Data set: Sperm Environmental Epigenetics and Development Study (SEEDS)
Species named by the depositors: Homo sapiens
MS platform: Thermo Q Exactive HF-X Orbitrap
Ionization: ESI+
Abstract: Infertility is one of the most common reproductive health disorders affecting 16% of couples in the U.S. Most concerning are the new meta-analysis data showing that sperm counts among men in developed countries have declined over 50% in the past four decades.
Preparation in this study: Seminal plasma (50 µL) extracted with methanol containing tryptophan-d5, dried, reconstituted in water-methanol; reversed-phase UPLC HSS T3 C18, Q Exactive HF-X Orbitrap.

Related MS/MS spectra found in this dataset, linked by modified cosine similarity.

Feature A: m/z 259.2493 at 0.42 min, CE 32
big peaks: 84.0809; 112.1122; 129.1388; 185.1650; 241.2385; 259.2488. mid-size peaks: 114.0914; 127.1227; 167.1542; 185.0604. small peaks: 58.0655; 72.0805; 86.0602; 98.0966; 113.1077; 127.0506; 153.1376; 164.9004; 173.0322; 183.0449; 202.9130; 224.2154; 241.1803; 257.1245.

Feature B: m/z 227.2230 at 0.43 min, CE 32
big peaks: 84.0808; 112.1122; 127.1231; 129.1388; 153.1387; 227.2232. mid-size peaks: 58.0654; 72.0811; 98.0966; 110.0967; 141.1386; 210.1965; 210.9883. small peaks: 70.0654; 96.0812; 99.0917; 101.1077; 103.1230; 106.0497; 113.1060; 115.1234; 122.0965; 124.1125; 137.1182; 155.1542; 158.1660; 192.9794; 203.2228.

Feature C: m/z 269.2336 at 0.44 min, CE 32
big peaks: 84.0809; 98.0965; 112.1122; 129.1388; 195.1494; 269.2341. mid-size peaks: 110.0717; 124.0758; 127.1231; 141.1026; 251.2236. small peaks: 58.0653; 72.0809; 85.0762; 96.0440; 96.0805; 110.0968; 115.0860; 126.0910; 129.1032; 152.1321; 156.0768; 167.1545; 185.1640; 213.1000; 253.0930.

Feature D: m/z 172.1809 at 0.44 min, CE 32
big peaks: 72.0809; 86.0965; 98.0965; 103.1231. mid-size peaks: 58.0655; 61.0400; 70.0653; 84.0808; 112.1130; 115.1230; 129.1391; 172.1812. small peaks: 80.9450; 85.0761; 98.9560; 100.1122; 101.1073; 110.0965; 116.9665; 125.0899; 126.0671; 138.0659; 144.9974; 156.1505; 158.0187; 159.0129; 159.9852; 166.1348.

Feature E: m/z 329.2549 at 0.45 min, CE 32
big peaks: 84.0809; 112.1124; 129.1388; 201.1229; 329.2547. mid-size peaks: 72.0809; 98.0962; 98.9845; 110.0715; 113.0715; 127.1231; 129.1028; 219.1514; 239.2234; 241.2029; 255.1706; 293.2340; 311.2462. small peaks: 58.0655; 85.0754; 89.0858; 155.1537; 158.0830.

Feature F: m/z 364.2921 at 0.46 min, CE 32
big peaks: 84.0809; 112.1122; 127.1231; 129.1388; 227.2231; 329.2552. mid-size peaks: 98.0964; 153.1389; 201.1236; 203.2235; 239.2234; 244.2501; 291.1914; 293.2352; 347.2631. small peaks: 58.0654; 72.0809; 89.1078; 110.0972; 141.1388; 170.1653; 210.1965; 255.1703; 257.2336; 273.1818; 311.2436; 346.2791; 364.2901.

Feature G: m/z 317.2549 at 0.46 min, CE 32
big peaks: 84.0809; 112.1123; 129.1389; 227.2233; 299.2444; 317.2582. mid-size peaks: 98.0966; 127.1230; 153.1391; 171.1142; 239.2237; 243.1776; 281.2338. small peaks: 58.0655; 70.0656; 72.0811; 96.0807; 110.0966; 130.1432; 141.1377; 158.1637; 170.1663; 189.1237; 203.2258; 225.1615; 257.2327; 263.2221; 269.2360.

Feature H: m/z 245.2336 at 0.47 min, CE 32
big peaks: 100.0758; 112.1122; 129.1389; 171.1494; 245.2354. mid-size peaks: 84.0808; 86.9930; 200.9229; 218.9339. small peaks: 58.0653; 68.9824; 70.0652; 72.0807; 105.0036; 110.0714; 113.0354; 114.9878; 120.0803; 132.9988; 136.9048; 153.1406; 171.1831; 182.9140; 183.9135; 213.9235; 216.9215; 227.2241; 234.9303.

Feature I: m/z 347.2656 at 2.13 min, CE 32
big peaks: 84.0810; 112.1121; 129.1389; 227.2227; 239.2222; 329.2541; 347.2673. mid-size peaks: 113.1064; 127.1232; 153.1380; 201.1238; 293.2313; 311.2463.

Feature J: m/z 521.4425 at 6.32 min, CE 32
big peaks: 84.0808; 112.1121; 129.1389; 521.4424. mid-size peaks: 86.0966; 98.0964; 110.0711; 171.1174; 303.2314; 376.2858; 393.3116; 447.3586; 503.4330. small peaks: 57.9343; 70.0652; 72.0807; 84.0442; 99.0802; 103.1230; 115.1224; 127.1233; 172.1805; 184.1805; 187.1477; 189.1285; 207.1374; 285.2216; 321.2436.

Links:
A vs H: delta m/z 14.0158, +CH2
A vs B: delta m/z 32.0263, +CH4O
I vs A: delta m/z 88.0163, +C3H4O3
C vs B: delta m/z 42.0106, +C2H2O
F vs B: delta m/z 137.0691, +C4H11NO4
G vs B: delta m/z 90.0318, +C3H6O3
B vs D: delta m/z 55.0422, +C3H5N
I vs E: delta m/z 18.0107, +H2O
J vs C: delta m/z 252.2088, +C16H28O2

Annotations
H: [M+H]+, C12H28N4O, CC(=O)NCCCNCCCCNCCCN, N1-acetylspermine [level 2]. (Organic acids and derivatives > Carboxylic acids and derivatives)
A: Likely formula C13H30N4O ([M+H]+, ion C13H31N4O+).
B: Composition C12H27N4+; not identified further. Possibly an in-source product of G.
I: Composition C16H35N4O4+; not identified further.
C: Fragment formulas: 195.1494 C11H19N2O+, 129.1388 C7H17N2+, 112.1122 C7H14N+, 84.0809 C5H10N+. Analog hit: FA 8:2;O amide of spermine | [M+H-H2O]+ | delta -54.0470 | -C4H6. Ion formula C14H29N4O+. The scaffold is a hypothesis.
F: Composition C16H38N5O4+; not identified further. This ion alone may not settle the call.
G: Assigned ions: 299.2444 C15H31N4O2+, 239.2237 C13H27N4+, 227.2233 C12H27N4+, 129.1389 C7H17N2+, 112.1123 C7H14N+, 84.0809 C5H10N+. Tentative composition C15H33N4O3+.
D: Likely formula C9H21N3 ([M+H]+, ion C9H22N3+).
E: Peaks explained: 129.1388 C7H17N2+, 112.1124 C7H14N+, 84.0809 C5H10N+. Tentative composition C16H33N4O3+.
J: Formula C30H56N4O3 ([M+H]+), rings plus double bonds: 5. No structure assigned.
